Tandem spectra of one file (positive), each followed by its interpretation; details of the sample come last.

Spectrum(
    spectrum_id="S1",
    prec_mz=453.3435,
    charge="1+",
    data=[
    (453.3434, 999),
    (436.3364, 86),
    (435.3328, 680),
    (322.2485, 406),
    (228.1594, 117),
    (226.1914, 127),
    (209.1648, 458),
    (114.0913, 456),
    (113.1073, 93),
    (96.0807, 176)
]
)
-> Ion formula C24H45N4O4+; adduct and structure open. Likely class: Lactams. Estimated probability 0.99. Observed at 3.9 min.
Peaks: 453.3434 = C24H45N4O4+ (precursor); 435.3328 = C24H43N4O3+; 322.2485 = C18H32N3O2+; 228.1594 = C12H22NO3+; 226.1914 = C12H24N3O+; 209.1648 = C12H21N2O+; 114.0913 = C6H12NO+; 113.1073 = C6H13N2+; 96.0807 = C6H10N+

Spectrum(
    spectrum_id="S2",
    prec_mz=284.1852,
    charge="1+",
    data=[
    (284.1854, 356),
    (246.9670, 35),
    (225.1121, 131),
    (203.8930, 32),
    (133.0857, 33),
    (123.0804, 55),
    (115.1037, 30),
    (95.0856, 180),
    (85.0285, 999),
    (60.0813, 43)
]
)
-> acylcarnitine; CAR 8:2; C15H25NO4; [M+H]+. Observed at 4.0 min.
Peaks: 284.1854 = C15H26NO4+ (precursor); 225.1121 = C12H17O4+; 123.0804 = C8H11O+; 95.0856 = C7H11+; 85.0285 = C4H5O2+; 60.0813 = C3H10N+

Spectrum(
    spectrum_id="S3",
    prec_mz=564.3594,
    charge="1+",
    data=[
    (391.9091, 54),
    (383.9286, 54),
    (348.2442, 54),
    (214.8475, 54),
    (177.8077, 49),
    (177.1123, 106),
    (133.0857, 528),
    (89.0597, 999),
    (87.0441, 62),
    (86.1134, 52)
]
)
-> dodecaethylene glycol, OCCOCCOCCOCCOCCOCCOCCOCCOCCOCCOCCOCCO; C24H50O13, [M+NH4]+. No standard was run. Estimated probability 0.95. Observed at 4.1 min.
Ranked candidates for C24H50O13 [M+NH4]+: dodecaethylene glycol, OCCOCCOCCOCCOCCOCCOCCOCCOCCOCCOCCOCCO, p=0.95; not listed, p=0.05
Peaks: 177.1123 = C8H17O4+ (piece *CCOCCOCCOCCO); 133.0857 = C6H13O3+ (piece *CCOCCOCCO); 89.0597 = C4H9O2+ (piece *CCOCCO); 87.0441 = C4H7O2+

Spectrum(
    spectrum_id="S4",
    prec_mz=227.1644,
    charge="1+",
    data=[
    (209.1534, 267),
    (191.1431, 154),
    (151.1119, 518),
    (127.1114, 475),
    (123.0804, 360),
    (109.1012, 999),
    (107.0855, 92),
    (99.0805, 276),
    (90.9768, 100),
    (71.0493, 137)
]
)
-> Ion formula C13H23O3+; adduct and structure open. Estimated probability 1.00. Observed at 4.1 min.
Peaks: 209.1534 = C13H21O2+; 191.1431 = C13H19O+; 151.1119 = C10H15O+; 127.1114 = C8H15O+; 123.0804 = C8H11O+; 109.1012 = C8H13+; 107.0855 = C8H11+; 99.0805 = C6H11O+; 71.0493 = C4H7O+

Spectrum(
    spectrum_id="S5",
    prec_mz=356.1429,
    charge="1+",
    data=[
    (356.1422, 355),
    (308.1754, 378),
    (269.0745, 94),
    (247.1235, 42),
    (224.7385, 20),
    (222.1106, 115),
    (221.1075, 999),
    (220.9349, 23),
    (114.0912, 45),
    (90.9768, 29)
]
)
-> Likely formula C19H21N3O2S ([M+H]+, ion C19H22N3O2S+). Estimated probability 0.98. Observed at 4.1 min.
Ranked candidates for C19H21N3O2S [M+H]+: O=S1c2ccccc2N=C(N2CCN(CCO)CC2)c2ccccc21 (in silico), p=0.22; not listed, p=0.78
Peaks: 356.1422 = C19H22N3O2S+ (precursor); 308.1754 = C19H22N3O+; 269.0745 = C15H13N2OS+; 247.1235 = C17H15N2+; 221.1075 = C15H13N2+; 114.0912 = C6H12NO+

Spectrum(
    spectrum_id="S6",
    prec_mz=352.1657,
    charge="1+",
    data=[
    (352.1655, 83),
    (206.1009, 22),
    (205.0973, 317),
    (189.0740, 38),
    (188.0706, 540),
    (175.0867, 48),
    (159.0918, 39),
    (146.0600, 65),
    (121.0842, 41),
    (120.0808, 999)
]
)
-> [M+H]+, C20H21N3O3, NC(Cc1ccccc1)C(=O)NC(Cc1c[nH]c2ccccc12)C(=O)O, H-phe-trp-oh [level 2]. Class: Carboxylic acids and derivatives. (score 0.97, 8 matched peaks). Observed at 4.1 min.
Peaks: 352.1655 = C20H22N3O3+ (precursor); 205.0973 = C11H13N2O2+ (piece *NC(Cc1c[nH]c2ccccc12)C(=O)O); 188.0706 = C11H10NO2+ (piece *C(Cc1c[nH]c2ccccc12)C(=O)O); 175.0867 = C10H11N2O+; 159.0918 = C10H11N2+ tryptophan immonium; 146.0600 = C9H8NO+; 120.0808 = C8H10N+ phenylalanine immonium

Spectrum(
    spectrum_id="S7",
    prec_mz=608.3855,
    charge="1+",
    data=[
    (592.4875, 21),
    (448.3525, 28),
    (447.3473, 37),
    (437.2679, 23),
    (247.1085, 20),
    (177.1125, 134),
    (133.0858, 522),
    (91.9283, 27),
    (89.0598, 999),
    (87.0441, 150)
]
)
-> HO-PEG13-OH, OCCOCCOCCOCCOCCOCCOCCOCCOCCOCCOCCOCCOCCO; C26H54O14, [M+NH4]+. No standard was run. Likely class: Organooxygen compounds. Estimated probability 0.96. Observed at 4.1 min.
Ranked candidates for C26H54O14 [M+NH4]+: HO-PEG13-OH, OCCOCCOCCOCCOCCOCCOCCOCCOCCOCCOCCOCCOCCO, p=0.96; not listed, p=0.04
Peaks: 177.1125 = C8H17O4+ (piece *CCOCCOCCOCCO); 133.0858 = C6H13O3+ (piece *CCOCCOCCO); 89.0598 = C4H9O2+ (piece *CCOCCO); 87.0441 = C4H7O2+

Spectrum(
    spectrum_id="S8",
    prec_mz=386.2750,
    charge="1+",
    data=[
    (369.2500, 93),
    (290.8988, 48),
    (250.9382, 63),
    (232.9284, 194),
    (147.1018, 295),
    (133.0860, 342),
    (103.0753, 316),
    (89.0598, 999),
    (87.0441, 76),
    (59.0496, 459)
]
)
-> Likely formula C17H36O8 ([M+NH4]+, ion C17H40NO8+). Likely class: Organooxygen compounds. Estimated probability 0.98. Observed at 4.1 min.
Peaks: 147.1018 = C7H15O3+; 133.0860 = C6H13O3+; 103.0753 = C5H11O2+; 89.0598 = C4H9O2+; 87.0441 = C4H7O2+; 59.0496 = C3H7O+

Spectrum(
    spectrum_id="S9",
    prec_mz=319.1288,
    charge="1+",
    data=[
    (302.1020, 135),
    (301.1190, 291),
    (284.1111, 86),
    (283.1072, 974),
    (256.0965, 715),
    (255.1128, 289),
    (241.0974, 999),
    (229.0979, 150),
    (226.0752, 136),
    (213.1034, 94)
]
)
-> Likely formula C16H18N2O5 ([M+H]+, ion C16H19N2O5+). Estimated probability 0.98. Observed at 4.1 min.
Ranked candidates for C16H18N2O5 [M+H]+: C=CC1=C(C)C(=O)NC1(O)C=C1NC(=O)C(CCC(=O)O)=C1C, p=0.19; C=CC1=C(C)C(=O)NC1=CC1(O)NC(=O)C(CCC(=O)O)=C1C, p=0.08; C=CC1=C(C)C(O)(C=C2NC(=O)C(CCC(=O)O)=C2C)NC1=O, p=0.06; not listed, p=0.67
Peaks: 302.1020 = C16H16NO5+; 301.1190 = C16H17N2O4+; 283.1072 = C16H15N2O3+; 256.0965 = C15H14NO3+; 255.1128 = C15H15N2O2+; 241.0974 = C14H13N2O2+; 229.0979 = C13H13N2O2+

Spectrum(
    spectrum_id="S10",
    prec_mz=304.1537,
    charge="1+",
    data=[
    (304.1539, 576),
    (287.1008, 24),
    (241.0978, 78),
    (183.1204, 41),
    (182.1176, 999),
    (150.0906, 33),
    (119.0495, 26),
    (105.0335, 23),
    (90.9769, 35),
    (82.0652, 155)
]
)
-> [M+H]+ of Cocaine (C17H21NO4); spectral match. c1ccccc1C(=O)OC1CC2CCC(C1C(=O)OC)N2C. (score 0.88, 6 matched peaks). Observed at 4.2 min.
Peaks: 304.1539 = C17H22NO4+ (precursor); 182.1176 = C10H16NO2+ (piece *C1CC2CCC(C1C(=O)OC)N2C); 150.0906 = C9H12NO+; 119.0495 = C8H7O+; 105.0335 = C7H5O+ benzoyl; 82.0652 = C5H8N+

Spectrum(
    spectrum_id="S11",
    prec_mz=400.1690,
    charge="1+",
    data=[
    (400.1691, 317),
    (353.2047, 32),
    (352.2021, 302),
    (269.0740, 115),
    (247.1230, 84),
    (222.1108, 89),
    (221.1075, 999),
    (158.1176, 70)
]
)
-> [M+H]+, C21H25N3O3S, [O-][S+]1c2ccccc2N=C(N2CCN(CCOCCO)CC2)c2ccccc21, Quetiapine Sulfoxide [level 2]. Compound class: Benzothiazepines. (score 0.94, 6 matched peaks). Observed at 4.2 min.
Peaks: 400.1691 = C21H26N3O3S+ (precursor); 352.2021 = C21H26N3O2+; 269.0740 = C15H13N2OS+; 247.1230 = C17H15N2+; 221.1075 = C15H13N2+; 158.1176 = C8H16NO2+

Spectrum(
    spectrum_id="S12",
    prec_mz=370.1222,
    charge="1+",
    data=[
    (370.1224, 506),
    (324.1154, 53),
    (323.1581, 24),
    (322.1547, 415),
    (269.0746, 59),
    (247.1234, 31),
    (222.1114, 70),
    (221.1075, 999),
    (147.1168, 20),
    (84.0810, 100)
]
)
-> Likely formula C19H19N3O3S ([M+H]+, ion C19H20N3O3S+). Likely class: Benzothiazepines. Estimated probability 0.98. Observed at 4.2 min.
Ranked candidates for C19H19N3O3S [M+H]+: O=C(O)CN1CCN(C2=Nc3ccccc3S(=O)c3ccccc32)CC1 (in silico), p=0.22; not listed, p=0.78
Peaks: 370.1224 = C19H20N3O3S+ (precursor); 324.1154 = C18H18N3OS+; 322.1547 = C19H20N3O2+; 269.0746 = C15H13N2OS+; 221.1075 = C15H13N2+; 84.0810 = C5H10N+

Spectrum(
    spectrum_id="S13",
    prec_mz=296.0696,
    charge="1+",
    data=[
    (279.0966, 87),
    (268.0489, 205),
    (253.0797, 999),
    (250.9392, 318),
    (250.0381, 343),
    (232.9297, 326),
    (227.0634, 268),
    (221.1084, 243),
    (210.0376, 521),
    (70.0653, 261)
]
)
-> No annotation. Observed at 4.3 min.

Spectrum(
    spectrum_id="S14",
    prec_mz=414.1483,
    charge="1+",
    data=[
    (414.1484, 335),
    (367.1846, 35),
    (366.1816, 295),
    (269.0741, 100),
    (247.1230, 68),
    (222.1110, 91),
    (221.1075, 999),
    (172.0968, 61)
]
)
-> Likely formula C21H23N3O4S ([M+H]+, ion C21H24N3O4S+). Likely class: Benzothiazepines. Estimated probability 0.98. Observed at 4.3 min.
Ranked candidates for C21H23N3O4S [M+H]+: O=C(O)COCCN1CCN(C2=Nc3ccccc3S(=O)c3ccccc32)CC1 (in silico), p=0.20; not listed, p=0.80
Peaks: 414.1484 = C21H24N3O4S+ (precursor); 366.1816 = C21H24N3O3+; 269.0741 = C15H13N2OS+; 247.1230 = C17H15N2+; 221.1075 = C15H13N2+; 172.0968 = C8H14NO3+

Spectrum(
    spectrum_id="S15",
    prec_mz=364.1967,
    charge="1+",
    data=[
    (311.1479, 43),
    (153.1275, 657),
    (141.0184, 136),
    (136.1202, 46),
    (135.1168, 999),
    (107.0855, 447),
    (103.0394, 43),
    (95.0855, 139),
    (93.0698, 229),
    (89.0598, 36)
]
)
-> Level 3: related to the [M+NH4]+ ion of 2-(hydroxymethyl)-6-(6-hydroxy-6-methyl-3-propan-2-ylcyclohex-3-en-1-yl)oxyoxane-3,4,5-triol, CC(C)C1=CCC(C)(O)C(OC2OC(CO)C(O)C(O)C2O)C1, with +O -H2 (+13.9793 Da). So [M+NH4]+ of C16H26O8. The formula is firmer than the structure. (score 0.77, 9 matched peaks). Observed at 4.3 min.
Peaks: 153.1275 = C10H17O+; 141.0184 = C6H5O4+; 135.1168 = C10H15+; 107.0855 = C8H11+; 95.0855 = C7H11+; 93.0698 = C7H9+

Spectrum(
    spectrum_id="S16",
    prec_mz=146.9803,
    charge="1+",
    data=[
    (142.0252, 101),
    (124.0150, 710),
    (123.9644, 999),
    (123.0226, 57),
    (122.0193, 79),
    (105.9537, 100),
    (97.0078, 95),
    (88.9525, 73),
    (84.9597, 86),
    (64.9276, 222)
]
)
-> No annotation. Observed at 4.3 min.

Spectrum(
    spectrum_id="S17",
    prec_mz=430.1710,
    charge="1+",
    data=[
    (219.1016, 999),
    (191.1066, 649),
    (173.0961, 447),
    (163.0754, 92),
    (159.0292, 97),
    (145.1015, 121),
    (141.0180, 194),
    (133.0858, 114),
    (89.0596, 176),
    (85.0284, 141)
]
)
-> Likely formula C19H24O10 ([M+NH4]+, ion C19H28NO10+). Estimated probability 0.98. Observed at 4.3 min.
Ranked candidates for C19H24O10 [M+NH4]+: CC(Cc1ccc(C(C)C(=O)OC2OC(C(=O)O)C(O)C(O)C2O)cc1)C(=O)O, p=0.14; CC(Cc1ccc(C(C)C(=O)O)cc1)C(=O)OC1OC(C(=O)O)C(O)C(O)C1O (in silico), p=0.04; not listed, p=0.82
Peaks: 219.1016 = C13H15O3+; 191.1066 = C12H15O2+; 173.0961 = C12H13O+; 163.0754 = C10H11O2+; 159.0292 = C6H7O5+; 145.1015 = C11H13+; 141.0180 = C6H5O4+; 133.0858 = C6H13O3+; 89.0596 = C4H9O2+; 85.0284 = C4H5O2+

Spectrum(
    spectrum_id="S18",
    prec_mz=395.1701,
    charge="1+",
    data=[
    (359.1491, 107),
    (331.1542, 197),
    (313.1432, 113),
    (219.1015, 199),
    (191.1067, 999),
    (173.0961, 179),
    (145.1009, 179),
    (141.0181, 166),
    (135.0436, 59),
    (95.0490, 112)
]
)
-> Likely formula C20H26O8 ([M+H]+, ion C20H27O8+). Estimated probability 0.94. Observed at 4.4 min.
Peaks: 359.1491 = C20H23O6+; 331.1542 = C19H23O5+; 313.1432 = C19H21O4+; 219.1015 = C13H15O3+; 191.1067 = C12H15O2+; 173.0961 = C12H13O+; 145.1009 = C11H13+; 141.0181 = C6H5O4+; 135.0436 = C8H7O2+; 95.0490 = C6H7O+

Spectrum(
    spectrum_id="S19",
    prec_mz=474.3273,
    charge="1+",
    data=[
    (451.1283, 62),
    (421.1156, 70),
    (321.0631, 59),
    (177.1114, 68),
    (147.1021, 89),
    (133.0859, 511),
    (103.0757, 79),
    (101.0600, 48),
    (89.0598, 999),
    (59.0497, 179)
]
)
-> Likely formula C21H44O10 ([M+NH4]+, ion C21H48NO10+). Likely class: Organooxygen compounds. Estimated probability 0.97. Observed at 4.4 min.
Ranked candidates for C21H44O10 [M+NH4]+: CCOCCOCCOCCOCCOCCOCCOCCOCCOCCOC, p=0.12; not listed, p=0.88
Peaks: 177.1114 = C8H17O4+; 147.1021 = C7H15O3+; 133.0859 = C6H13O3+; 103.0757 = C5H11O2+; 101.0600 = C5H9O2+; 89.0598 = C4H9O2+; 59.0497 = C3H7O+

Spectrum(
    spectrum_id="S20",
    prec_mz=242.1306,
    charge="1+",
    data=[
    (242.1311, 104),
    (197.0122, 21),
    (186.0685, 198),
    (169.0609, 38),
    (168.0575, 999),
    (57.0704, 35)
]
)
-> threo-Dihydrobupropion, CC(NC(C)(C)C)C(O)c1cccc(Cl)c1; C13H20ClNO, [M+H]+. No standard was run. Estimated probability 0.97. Observed at 4.4 min.
Ranked candidates for C13H20ClNO [M+H]+: threo-Dihydrobupropion, CC(NC(C)(C)C)C(O)c1cccc(Cl)c1, p=0.97; not listed, p=0.03
Peaks: 242.1311 = C13H21ClNO+ (precursor); 186.0685 = C9H13ClNO+ (piece *NC(C)C(O)c1cccc(Cl)c1); 168.0575 = C9H11ClN+

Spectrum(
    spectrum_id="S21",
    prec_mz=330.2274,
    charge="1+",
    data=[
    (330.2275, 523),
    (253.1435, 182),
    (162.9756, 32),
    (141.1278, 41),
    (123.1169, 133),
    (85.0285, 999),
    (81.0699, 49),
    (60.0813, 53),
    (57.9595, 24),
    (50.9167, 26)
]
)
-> acylcarnitine; CAR 10:1;O; C17H31NO5; [M+H]+. The places of the oxygens and of any double bond are not determined. Observed at 4.4 min.
Peaks: 330.2275 = C17H32NO5+ (precursor); 253.1435 = C14H21O4+; 141.1278 = C9H17O+; 123.1169 = C9H15+; 85.0285 = C4H5O2+; 81.0699 = C6H9+; 60.0813 = C3H10N+

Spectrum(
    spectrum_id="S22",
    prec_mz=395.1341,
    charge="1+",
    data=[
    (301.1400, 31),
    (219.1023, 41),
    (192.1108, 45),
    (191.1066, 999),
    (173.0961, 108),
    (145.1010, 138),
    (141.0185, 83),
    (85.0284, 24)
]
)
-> Ion formula C19H23O9+; adduct and structure open. Estimated probability 0.92. Observed at 4.4 min.
Ranked candidates for C19H24O10 [M+H-H2O]+: CC(Cc1ccc(C(C)C(=O)OC2OC(C(=O)O)C(O)C(O)C2O)cc1)C(=O)O, p=0.30; not listed, p=0.70
Peaks: 219.1023 = C13H15O3+; 191.1066 = C12H15O2+; 173.0961 = C12H13O+; 145.1010 = C11H13+; 141.0185 = C6H5O4+

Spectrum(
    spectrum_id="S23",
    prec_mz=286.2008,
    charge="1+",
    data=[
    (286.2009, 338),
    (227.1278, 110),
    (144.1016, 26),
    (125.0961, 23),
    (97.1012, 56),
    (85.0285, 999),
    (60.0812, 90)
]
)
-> Ion formula C15H28NO4+; adduct and structure open. Likely class: Fatty Acyls. Estimated probability 1.00. Observed at 4.4 min.
Peaks: 286.2009 = C15H28NO4+ (precursor); 227.1278 = C12H19O4+; 97.1012 = C7H13+; 85.0285 = C4H5O2+; 60.0812 = C3H10N+

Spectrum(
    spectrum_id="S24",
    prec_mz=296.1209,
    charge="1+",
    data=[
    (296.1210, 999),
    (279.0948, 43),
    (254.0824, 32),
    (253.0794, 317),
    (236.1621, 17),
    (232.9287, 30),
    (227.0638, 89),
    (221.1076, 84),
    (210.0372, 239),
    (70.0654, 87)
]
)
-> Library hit: c12ccccc1Sc1ccccc1C(N1CCNCC1)=N2; C17H17N3S; [M+H]+. Class: Organoheterocyclic compounds > Benzothiazepines. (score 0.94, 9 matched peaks). Observed at 4.4 min.
Peaks: 296.1210 = C17H18N3S+ (precursor); 279.0948 = C17H15N2S+; 253.0794 = C15H13N2S+; 227.0638 = C13H11N2S+; 221.1076 = C15H13N2+; 210.0372 = C13H8NS+ (piece *C1=Nc2ccccc2Sc2ccccc21); 70.0654 = C4H8N+

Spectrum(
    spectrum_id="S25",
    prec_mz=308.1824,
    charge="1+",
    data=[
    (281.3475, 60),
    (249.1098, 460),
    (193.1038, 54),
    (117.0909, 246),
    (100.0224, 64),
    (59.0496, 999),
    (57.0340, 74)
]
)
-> Ion formula C15H27NNaO4+; adduct and structure open. Likely class: Fatty Acyls. Another ion of the same compound would help confirm this. Estimated probability 0.96. Observed at 4.4 min.
Peaks: 249.1098 = C12H18NaO4+; 117.0909 = C6H13O2+; 59.0496 = C3H7O+; 57.0340 = C3H5O+

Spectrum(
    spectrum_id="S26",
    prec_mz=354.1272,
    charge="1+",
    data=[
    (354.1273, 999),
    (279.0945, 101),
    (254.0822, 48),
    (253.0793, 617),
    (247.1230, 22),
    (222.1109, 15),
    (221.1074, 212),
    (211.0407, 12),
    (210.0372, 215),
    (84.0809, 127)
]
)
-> Likely formula C19H19N3O2S ([M+H]+, ion C19H20N3O2S+). Likely class: Benzothiazepines. Estimated probability 0.99. Observed at 4.5 min.
Ranked candidates for C19H19N3O2S [M+H]+: O=C(O)CN1CCN(C2=Nc3ccccc3Sc3ccccc32)CC1 (in silico), p=0.20; not listed, p=0.80
Peaks: 354.1273 = C19H20N3O2S+ (precursor); 279.0945 = C17H15N2S+; 253.0793 = C15H13N2S+; 221.1074 = C15H13N2+; 210.0372 = C13H8NS+; 84.0809 = C5H10N+

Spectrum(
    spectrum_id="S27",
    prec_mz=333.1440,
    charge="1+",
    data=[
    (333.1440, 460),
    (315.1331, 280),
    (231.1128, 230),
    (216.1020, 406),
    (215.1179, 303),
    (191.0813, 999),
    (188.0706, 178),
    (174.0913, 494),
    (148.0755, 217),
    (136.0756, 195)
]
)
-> Likely formula C17H20N2O5 ([M+H]+, ion C17H21N2O5+). Estimated probability 0.87. Observed at 4.5 min.
Peaks: 333.1440 = C17H21N2O5+ (precursor); 315.1331 = C17H19N2O4+; 231.1128 = C13H15N2O2+; 216.1020 = C13H14NO2+; 215.1179 = C13H15N2O+; 191.0813 = C10H11N2O2+; 188.0706 = C11H10NO2+; 174.0913 = C11H12NO+; 148.0755 = C9H10NO+; 136.0756 = C8H10NO+

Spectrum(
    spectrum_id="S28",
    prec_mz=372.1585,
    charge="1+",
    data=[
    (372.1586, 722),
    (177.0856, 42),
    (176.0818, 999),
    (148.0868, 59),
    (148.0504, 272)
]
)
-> Trazodone, O=c1n(CCCN2CCN(c3cccc(Cl)c3)CC2)nc2ccccn12; C19H22ClN5O, [M+H]+. No standard was run. Estimated probability 1.00. Observed at 4.5 min.
Ranked candidates for C19H22ClN5O [M+H]+: Trazodone, O=c1n(CCCN2CCN(c3cccc(Cl)c3)CC2)nc2ccccn12, p=1.00; not listed, p=0.00
Peaks: 372.1586 = C19H23ClN5O+ (precursor); 176.0818 = C9H10N3O+ (piece *CCCn1nc2ccccn2c1=O); 148.0868 = C8H10N3+; 148.0504 = C7H6N3O+ (piece *Cn1nc2ccccn2c1=O)

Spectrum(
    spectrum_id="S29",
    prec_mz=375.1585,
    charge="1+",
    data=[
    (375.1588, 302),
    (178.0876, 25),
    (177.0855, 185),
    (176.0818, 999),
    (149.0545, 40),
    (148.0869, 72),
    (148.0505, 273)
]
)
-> No annotation. Observed at 4.5 min.

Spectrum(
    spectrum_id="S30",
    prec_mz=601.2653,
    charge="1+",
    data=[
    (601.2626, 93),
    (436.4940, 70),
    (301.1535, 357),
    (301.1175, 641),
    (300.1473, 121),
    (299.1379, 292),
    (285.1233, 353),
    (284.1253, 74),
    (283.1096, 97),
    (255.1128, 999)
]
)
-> Likely formula C33H36N4O7 ([M+H]+, ion C33H37N4O7+). Estimated probability 0.96. Observed at 4.6 min.
Peaks: 601.2626 = C33H37N4O7+ (precursor); 301.1535 = C17H21N2O3+; 301.1175 = C16H17N2O4+; 300.1473 = C17H20N2O3+•; 299.1379 = C17H19N2O3+; 285.1233 = C16H17N2O3+; 255.1128 = C15H15N2O2+

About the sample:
Species: Homo sapiens
Mass spectrometer: Q Exactive
This injection: dose: dilution factor 1; method: Kinetex 2.6 um C18; material: serum (NIST SRM 1950); extract: 80% ethanol
Data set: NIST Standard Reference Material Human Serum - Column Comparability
